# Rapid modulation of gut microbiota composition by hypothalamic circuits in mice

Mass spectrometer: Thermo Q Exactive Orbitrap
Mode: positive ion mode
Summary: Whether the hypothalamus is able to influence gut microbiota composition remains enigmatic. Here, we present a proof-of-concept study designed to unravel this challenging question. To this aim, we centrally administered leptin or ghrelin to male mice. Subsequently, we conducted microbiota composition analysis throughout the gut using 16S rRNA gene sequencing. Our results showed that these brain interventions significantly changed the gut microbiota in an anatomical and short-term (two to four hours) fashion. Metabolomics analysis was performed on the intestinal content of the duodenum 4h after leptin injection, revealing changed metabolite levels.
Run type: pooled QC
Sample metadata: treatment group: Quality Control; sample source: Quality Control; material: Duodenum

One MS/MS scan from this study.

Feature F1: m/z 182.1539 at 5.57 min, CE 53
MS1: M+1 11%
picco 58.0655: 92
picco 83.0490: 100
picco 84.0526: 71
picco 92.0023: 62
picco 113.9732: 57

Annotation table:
F1 (182.1539): The ion is C11H20NO+.
